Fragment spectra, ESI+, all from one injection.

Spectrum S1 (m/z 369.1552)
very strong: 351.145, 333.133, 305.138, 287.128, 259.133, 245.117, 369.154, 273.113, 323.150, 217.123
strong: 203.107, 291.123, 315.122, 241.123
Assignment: C18H25O8+; most likely C18H24O8 as [M+H]+. No structure assigned. Estimated probability 0.97. tR 308 s.
Fragment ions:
369.154 C18H25O8+ precursor
351.145 C18H23O7+
333.133 C18H21O6+
323.150 C17H23O6+
315.122 C18H19O5+
305.138 C17H21O5+
291.123 C16H19O5+
287.128 C17H19O4+
273.113 C16H17O4+
259.133 C16H19O3+
245.117 C15H17O3+
241.123 C16H17O2+
217.123 C14H17O2+
203.107 C13H15O2+

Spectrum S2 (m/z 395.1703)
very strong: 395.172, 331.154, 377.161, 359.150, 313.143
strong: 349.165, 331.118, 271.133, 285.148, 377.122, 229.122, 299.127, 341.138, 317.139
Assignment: C20H27O8+; most likely C20H26O8 as [M+H]+. No structure assigned. Estimated probability 0.96. tR 317 s.
Fragment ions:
395.172 C20H27O8+ precursor
377.161 C20H25O7+
359.150 C20H23O6+
349.165 C19H25O6+
341.138 C20H21O5+
331.154 C19H23O5+
331.118 C18H19O6+
317.139 C18H21O5+
313.143 C19H21O4+
299.127 C18H19O4+
285.148 C18H21O3+
271.133 C17H19O3+
229.122 C15H17O2+

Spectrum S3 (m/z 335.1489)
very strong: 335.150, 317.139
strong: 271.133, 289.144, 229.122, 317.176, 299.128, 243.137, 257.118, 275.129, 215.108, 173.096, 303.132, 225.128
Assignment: Composition C18H23O6+; not identified further. Estimated probability 1.00. tR 322 s.
Fragment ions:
335.150 C18H23O6+ precursor
317.139 C18H21O5+
299.128 C18H19O4+
289.144 C17H21O4+
275.129 C16H19O4+
271.133 C17H19O3+
257.118 C16H17O3+
243.137 C16H19O2+
229.122 C15H17O2+
225.128 C16H17O+
215.108 C14H15O2+
173.096 C12H13O+

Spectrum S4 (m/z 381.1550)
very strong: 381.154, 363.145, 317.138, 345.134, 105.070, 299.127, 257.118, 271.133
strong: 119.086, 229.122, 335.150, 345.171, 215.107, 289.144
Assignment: Composition C19H25O8+; not identified further. Estimated probability 1.00. tR 316 s.
Fragment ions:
381.154 C19H25O8+ precursor
363.145 C19H23O7+
345.134 C19H21O6+
335.150 C18H23O6+
317.138 C18H21O5+
299.127 C18H19O4+
289.144 C17H21O4+
271.133 C17H19O3+
257.118 C16H17O3+
229.122 C15H17O2+
215.107 C14H15O2+
119.086 C9H11+
105.070 C8H9+

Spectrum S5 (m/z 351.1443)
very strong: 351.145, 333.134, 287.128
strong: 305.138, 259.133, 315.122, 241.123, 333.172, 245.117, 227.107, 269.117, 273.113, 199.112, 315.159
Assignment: Composition C18H23O7+; not identified further. Estimated probability 1.00. tR 309 s.
Fragment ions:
351.145 C18H23O7+ precursor
333.134 C18H21O6+
315.122 C18H19O5+
305.138 C17H21O5+
287.128 C17H19O4+
273.113 C16H17O4+
269.117 C17H17O3+
259.133 C16H19O3+
245.117 C15H17O3+
241.123 C16H17O2+
227.107 C15H15O2+
199.112 C14H15O+

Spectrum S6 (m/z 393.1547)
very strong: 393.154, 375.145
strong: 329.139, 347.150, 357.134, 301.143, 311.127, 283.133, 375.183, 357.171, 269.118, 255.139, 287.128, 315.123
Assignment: Composition C20H25O8+; not identified further. Estimated probability 1.00. tR 323 s.
Fragment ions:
393.154 C20H25O8+ precursor
375.145 C20H23O7+
357.134 C20H21O6+
347.150 C19H23O6+
329.139 C19H21O5+
315.123 C18H19O5+
311.127 C19H19O4+
301.143 C18H21O4+
287.128 C17H19O4+
283.133 C18H19O3+
269.118 C17H17O3+
255.139 C17H19O2+

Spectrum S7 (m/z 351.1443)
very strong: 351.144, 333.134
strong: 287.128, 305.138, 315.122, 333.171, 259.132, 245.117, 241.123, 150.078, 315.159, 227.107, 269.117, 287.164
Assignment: Composition C18H23O7+; not identified further. Estimated probability 1.00. tR 321 s.
Fragment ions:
351.144 C18H23O7+ precursor
333.134 C18H21O6+
315.122 C18H19O5+
305.138 C17H21O5+
287.128 C17H19O4+
269.117 C17H17O3+
245.117 C15H17O3+
241.123 C16H17O2+
227.107 C15H15O2+

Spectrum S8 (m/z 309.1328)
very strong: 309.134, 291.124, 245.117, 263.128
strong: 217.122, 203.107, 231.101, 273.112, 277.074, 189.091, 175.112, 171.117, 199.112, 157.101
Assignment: C16H21O6+; most likely C16H20O6 as [M+H]+. No structure assigned. Estimated probability 0.94. tR 307 s.
Fragment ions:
309.134 C16H21O6+ precursor
291.124 C16H19O5+
273.112 C16H17O4+
263.128 C15H19O4+
245.117 C15H17O3+
231.101 C14H15O3+
217.122 C14H17O2+
203.107 C13H15O2+
199.112 C14H15O+
189.091 C12H13O2+
175.112 C12H15O+
171.117 C13H15+
157.101 C12H13+

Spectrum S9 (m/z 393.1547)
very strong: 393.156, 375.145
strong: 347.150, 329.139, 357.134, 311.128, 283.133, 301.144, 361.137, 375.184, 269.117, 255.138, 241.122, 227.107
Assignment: Composition C20H25O8+; not identified further. Estimated probability 1.00. tR 317 s.
Fragment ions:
393.156 C20H25O8+ precursor
375.145 C20H23O7+
357.134 C20H21O6+
347.150 C19H23O6+
329.139 C19H21O5+
311.128 C19H19O4+
301.144 C18H21O4+
283.133 C18H19O3+
269.117 C17H17O3+
255.138 C17H19O2+
241.122 C16H17O2+
227.107 C15H15O2+

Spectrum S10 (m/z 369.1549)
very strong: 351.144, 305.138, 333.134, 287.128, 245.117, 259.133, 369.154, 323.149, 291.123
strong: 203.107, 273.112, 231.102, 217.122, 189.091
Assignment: Composition C18H25O8+; not identified further. Estimated probability 1.00. tR 325 s.
Fragment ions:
369.154 C18H25O8+ precursor
351.144 C18H23O7+
333.134 C18H21O6+
323.149 C17H23O6+
305.138 C17H21O5+
291.123 C16H19O5+
287.128 C17H19O4+
273.112 C16H17O4+
259.133 C16H19O3+
245.117 C15H17O3+
231.102 C14H15O3+
217.122 C14H17O2+
203.107 C13H15O2+
189.091 C12H13O2+

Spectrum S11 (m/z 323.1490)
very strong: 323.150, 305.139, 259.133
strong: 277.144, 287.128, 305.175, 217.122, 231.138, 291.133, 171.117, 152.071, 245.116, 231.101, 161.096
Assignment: Composition C17H23O6+; not identified further. Estimated probability 0.99. tR 318 s.
Fragment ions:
323.150 C17H23O6+ precursor
305.139 C17H21O5+
287.128 C17H19O4+
277.144 C16H21O4+
259.133 C16H19O3+
231.138 C15H19O2+
231.101 C14H15O3+
217.122 C14H17O2+
171.117 C13H15+
161.096 C11H13O+

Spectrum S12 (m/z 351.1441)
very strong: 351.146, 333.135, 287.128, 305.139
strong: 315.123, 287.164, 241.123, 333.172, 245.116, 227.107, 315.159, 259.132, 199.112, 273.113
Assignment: Composition C18H23O7+; not identified further. Estimated probability 1.00. tR 303 s.
Fragment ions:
351.146 C18H23O7+ precursor
333.135 C18H21O6+
315.123 C18H19O5+
305.139 C17H21O5+
287.128 C17H19O4+
273.113 C16H17O4+
241.123 C16H17O2+
227.107 C15H15O2+
199.112 C14H15O+

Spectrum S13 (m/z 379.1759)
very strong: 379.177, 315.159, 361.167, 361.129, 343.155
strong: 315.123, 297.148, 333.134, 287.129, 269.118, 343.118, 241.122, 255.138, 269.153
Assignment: C20H27O7+; most likely C20H26O7 as [M+H]+. No structure assigned. Estimated probability 0.93. tR 318 s.
Fragment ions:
379.177 C20H27O7+ precursor
343.155 C20H23O5+
333.134 C18H21O6+
315.159 C19H23O4+
315.123 C18H19O5+
297.148 C19H21O3+
287.129 C17H19O4+
269.153 C18H21O2+
269.118 C17H17O3+
255.138 C17H19O2+
241.122 C16H17O2+

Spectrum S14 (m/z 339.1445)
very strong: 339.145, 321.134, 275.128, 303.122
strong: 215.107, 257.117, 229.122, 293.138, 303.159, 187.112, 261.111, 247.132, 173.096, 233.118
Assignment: Composition C17H23O7+; not identified further. Estimated probability 0.99. tR 313 s.
Fragment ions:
339.145 C17H23O7+ precursor
321.134 C17H21O6+
303.122 C17H19O5+
293.138 C16H21O5+
275.128 C16H19O4+
257.117 C16H17O3+
247.132 C15H19O3+
233.118 C14H17O3+
229.122 C15H17O2+
215.107 C14H15O2+
187.112 C13H15O+
173.096 C12H13O+

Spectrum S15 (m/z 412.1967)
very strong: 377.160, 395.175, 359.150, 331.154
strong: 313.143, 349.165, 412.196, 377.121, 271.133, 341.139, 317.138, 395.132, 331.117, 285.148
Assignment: C20H30NO8+; most likely C20H26O8 as [M+NH4]+. No structure assigned. Estimated probability 0.95. tR 324 s.
Fragment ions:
412.196 C20H30NO8+ precursor
377.160 C20H25O7+
359.150 C20H23O6+
349.165 C19H25O6+
341.139 C20H21O5+
331.154 C19H23O5+
331.117 C18H19O6+
317.138 C18H21O5+
313.143 C19H21O4+
285.148 C18H21O3+
271.133 C17H19O3+

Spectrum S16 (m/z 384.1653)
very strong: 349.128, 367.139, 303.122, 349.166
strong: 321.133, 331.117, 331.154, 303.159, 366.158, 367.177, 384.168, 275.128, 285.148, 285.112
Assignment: C18H26NO8+; most likely C18H22O8 as [M+NH4]+. No structure assigned. Estimated probability 0.96. tR 311 s.
Fragment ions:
384.168 C18H26NO8+ precursor
367.139 C18H23O8+
349.128 C18H21O7+
331.117 C18H19O6+
321.133 C17H21O6+
303.122 C17H19O5+
285.112 C17H17O4+
275.128 C16H19O4+

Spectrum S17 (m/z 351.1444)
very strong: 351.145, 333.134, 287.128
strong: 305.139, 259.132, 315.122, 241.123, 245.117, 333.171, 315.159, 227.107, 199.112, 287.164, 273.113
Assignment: Composition C18H23O7+; not identified further. Estimated probability 1.00. tR 315 s.
Fragment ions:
351.145 C18H23O7+ precursor
333.134 C18H21O6+
315.122 C18H19O5+
305.139 C17H21O5+
287.128 C17H19O4+
273.113 C16H17O4+
259.132 C16H19O3+
245.117 C15H17O3+
241.123 C16H17O2+
227.107 C15H15O2+
199.112 C14H15O+

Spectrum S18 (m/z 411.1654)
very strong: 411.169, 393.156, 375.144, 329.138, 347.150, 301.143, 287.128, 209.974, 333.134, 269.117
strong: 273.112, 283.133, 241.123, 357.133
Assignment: No confident match or formula. tR 306 s.

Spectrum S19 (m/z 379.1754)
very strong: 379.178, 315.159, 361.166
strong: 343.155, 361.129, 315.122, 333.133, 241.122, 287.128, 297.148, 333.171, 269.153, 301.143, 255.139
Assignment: C20H27O7+; most likely C20H26O7 as [M+H]+. No structure assigned. Estimated probability 0.91. tR 323 s.
Fragment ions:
379.178 C20H27O7+ precursor
361.166 C20H25O6+
343.155 C20H23O5+
333.171 C19H25O5+
333.133 C18H21O6+
315.159 C19H23O4+
315.122 C18H19O5+
301.143 C18H21O4+
297.148 C19H21O3+
287.128 C17H19O4+
269.153 C18H21O2+
255.139 C17H19O2+
241.122 C16H17O2+

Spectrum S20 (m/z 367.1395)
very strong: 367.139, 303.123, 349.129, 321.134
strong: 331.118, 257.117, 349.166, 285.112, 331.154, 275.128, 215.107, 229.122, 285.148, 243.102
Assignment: Composition C18H23O8+; not identified further. Estimated probability 0.99. tR 299 s.
Fragment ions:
367.139 C18H23O8+ precursor
349.129 C18H21O7+
331.118 C18H19O6+
321.134 C17H21O6+
303.123 C17H19O5+
285.112 C17H17O4+
275.128 C16H19O4+
257.117 C16H17O3+
243.102 C15H15O3+
229.122 C15H17O2+
215.107 C14H15O2+

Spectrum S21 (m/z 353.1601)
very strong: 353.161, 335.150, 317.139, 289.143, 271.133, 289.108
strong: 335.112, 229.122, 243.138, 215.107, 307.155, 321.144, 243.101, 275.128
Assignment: C18H25O7+; most likely C18H24O7 as [M+H]+. No structure assigned. Estimated probability 0.83. tR 303 s.
Fragment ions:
353.161 C18H25O7+ precursor
335.150 C18H23O6+
317.139 C18H21O5+
307.155 C17H23O5+
289.143 C17H21O4+
289.108 C16H17O5+
275.128 C16H19O4+
271.133 C17H19O3+
243.138 C16H19O2+
243.101 C15H15O3+
229.122 C15H17O2+
215.107 C14H15O2+

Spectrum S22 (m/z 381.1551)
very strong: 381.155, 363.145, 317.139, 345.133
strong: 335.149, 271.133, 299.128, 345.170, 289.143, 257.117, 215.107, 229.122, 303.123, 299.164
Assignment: Composition C19H25O8+; not identified further. Estimated probability 1.00. tR 322 s.
Fragment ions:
381.155 C19H25O8+ precursor
363.145 C19H23O7+
345.133 C19H21O6+
335.149 C18H23O6+
317.139 C18H21O5+
303.123 C17H19O5+
299.128 C18H19O4+
289.143 C17H21O4+
271.133 C17H19O3+
257.117 C16H17O3+
229.122 C15H17O2+
215.107 C14H15O2+

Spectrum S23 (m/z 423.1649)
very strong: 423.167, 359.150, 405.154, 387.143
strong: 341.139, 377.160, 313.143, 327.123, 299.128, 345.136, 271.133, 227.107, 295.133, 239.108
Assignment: C21H27O9+; most likely C21H26O9 as [M+H]+. No structure assigned. Likely class: Prenol lipids. Estimated probability 0.92. tR 304 s.
Fragment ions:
423.167 C21H27O9+ precursor
405.154 C21H25O8+
387.143 C21H23O7+
377.160 C20H25O7+
359.150 C20H23O6+
341.139 C20H21O5+
327.123 C19H19O5+
313.143 C19H21O4+
299.128 C18H19O4+
295.133 C19H19O3+
271.133 C17H19O3+
239.108 C16H15O2+
227.107 C15H15O2+

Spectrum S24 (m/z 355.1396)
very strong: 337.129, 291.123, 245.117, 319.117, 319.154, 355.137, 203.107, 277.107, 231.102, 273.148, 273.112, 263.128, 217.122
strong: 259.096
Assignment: C17H23O8+; most likely C17H22O8 as [M+H]+. No structure assigned. Estimated probability 0.92. tR 319 s.
Fragment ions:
355.137 C17H23O8+ precursor
337.129 C17H21O7+
319.117 C17H19O6+
291.123 C16H19O5+
277.107 C15H17O5+
273.112 C16H17O4+
263.128 C15H19O4+
259.096 C15H15O4+
245.117 C15H17O3+
231.102 C14H15O3+
217.122 C14H17O2+
203.107 C13H15O2+

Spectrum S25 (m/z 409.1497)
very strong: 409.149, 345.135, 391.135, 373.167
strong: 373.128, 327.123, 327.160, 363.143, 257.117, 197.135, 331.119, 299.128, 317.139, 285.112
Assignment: Composition C20H25O9+; not identified further. Estimated probability 0.99. tR 309 s.
Fragment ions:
409.149 C20H25O9+ precursor
373.128 C20H21O7+
363.143 C19H23O7+
345.135 C19H21O6+
331.119 C18H19O6+
327.123 C19H19O5+
317.139 C18H21O5+
299.128 C18H19O4+
285.112 C17H17O4+
257.117 C16H17O3+

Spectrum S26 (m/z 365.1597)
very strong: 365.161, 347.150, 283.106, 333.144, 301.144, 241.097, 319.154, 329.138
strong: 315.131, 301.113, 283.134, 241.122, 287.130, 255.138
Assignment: C19H25O7+; most likely C19H24O7 as [M+H]+. No structure assigned. Estimated probability 0.91. tR 324 s.
Fragment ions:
365.161 C19H25O7+ precursor
347.150 C19H23O6+
329.138 C19H21O5+
319.154 C18H23O5+
301.144 C18H21O4+
283.134 C18H19O3+
255.138 C17H19O2+
241.122 C16H17O2+

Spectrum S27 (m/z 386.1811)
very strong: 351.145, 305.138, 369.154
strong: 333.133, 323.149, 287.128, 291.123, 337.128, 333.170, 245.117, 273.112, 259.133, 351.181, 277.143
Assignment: C18H28NO8+; most likely C18H24O8 as [M+NH4]+. No structure assigned. Estimated probability 0.97. tR 326 s.
Fragment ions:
369.154 C18H25O8+
351.145 C18H23O7+
337.128 C17H21O7+
333.133 C18H21O6+
323.149 C17H23O6+
305.138 C17H21O5+
291.123 C16H19O5+
287.128 C17H19O4+
277.143 C16H21O4+
273.112 C16H17O4+
259.133 C16H19O3+
245.117 C15H17O3+

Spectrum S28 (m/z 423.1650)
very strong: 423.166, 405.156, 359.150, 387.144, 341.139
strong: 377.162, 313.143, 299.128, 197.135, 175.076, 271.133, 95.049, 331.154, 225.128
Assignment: C21H27O9+; most likely C21H26O9 as [M+H]+. No structure assigned. Estimated probability 0.91. tR 309 s.
Fragment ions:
423.166 C21H27O9+ precursor
405.156 C21H25O8+
387.144 C21H23O7+
359.150 C20H23O6+
341.139 C20H21O5+
331.154 C19H23O5+
313.143 C19H21O4+
299.128 C18H19O4+
271.133 C17H19O3+
225.128 C16H17O+
175.076 C11H11O2+
95.049 C6H7O+

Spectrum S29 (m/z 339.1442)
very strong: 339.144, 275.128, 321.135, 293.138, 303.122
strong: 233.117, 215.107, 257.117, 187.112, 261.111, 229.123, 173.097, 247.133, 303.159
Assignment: C17H23O7+; most likely C17H22O7 as [M+H]+. No structure assigned. Estimated probability 0.96. tR 319 s.
Fragment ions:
339.144 C17H23O7+ precursor
321.135 C17H21O6+
303.122 C17H19O5+
293.138 C16H21O5+
275.128 C16H19O4+
257.117 C16H17O3+
247.133 C15H19O3+
233.117 C14H17O3+
229.123 C15H17O2+
215.107 C14H15O2+
187.112 C13H15O+
173.097 C12H13O+

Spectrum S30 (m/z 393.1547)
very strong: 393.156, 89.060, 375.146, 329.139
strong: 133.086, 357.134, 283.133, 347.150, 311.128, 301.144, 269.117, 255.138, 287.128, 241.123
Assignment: Composition C20H25O8+; not identified further. Estimated probability 1.00. tR 305 s.
Fragment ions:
393.156 C20H25O8+ precursor
357.134 C20H21O6+
347.150 C19H23O6+
329.139 C19H21O5+
311.128 C19H19O4+
301.144 C18H21O4+
287.128 C17H19O4+
283.133 C18H19O3+
269.117 C17H17O3+
255.138 C17H19O2+
241.123 C16H17O2+
133.086 C6H13O3+
89.060 C4H9O2+

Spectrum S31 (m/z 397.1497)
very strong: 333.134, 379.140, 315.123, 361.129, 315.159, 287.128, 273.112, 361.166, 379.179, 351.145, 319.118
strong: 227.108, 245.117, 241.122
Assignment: No annotation. tR 305 s.

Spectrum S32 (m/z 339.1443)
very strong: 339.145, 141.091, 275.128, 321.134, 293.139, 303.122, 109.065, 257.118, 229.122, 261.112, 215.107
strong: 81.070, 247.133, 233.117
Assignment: Composition C17H23O7+; not identified further. Estimated probability 1.00. tR 307 s.
Fragment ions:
339.145 C17H23O7+ precursor
321.134 C17H21O6+
303.122 C17H19O5+
293.139 C16H21O5+
275.128 C16H19O4+
261.112 C15H17O4+
257.118 C16H17O3+
247.133 C15H19O3+
233.117 C14H17O3+
229.122 C15H17O2+
215.107 C14H15O2+
141.091 C8H13O2+
109.065 C7H9O+
81.070 C6H9+

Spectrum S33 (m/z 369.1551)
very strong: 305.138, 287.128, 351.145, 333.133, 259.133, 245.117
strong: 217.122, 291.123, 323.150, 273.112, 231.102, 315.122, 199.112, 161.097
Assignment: Unassigned. tR 319 s.

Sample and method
Source given for the study: environmental samples
MS platform: Q-Exactive
Preparation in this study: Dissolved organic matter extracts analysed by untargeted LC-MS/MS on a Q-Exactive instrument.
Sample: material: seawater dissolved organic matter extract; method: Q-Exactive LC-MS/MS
Study: DOM Scripps Pier - 02162016
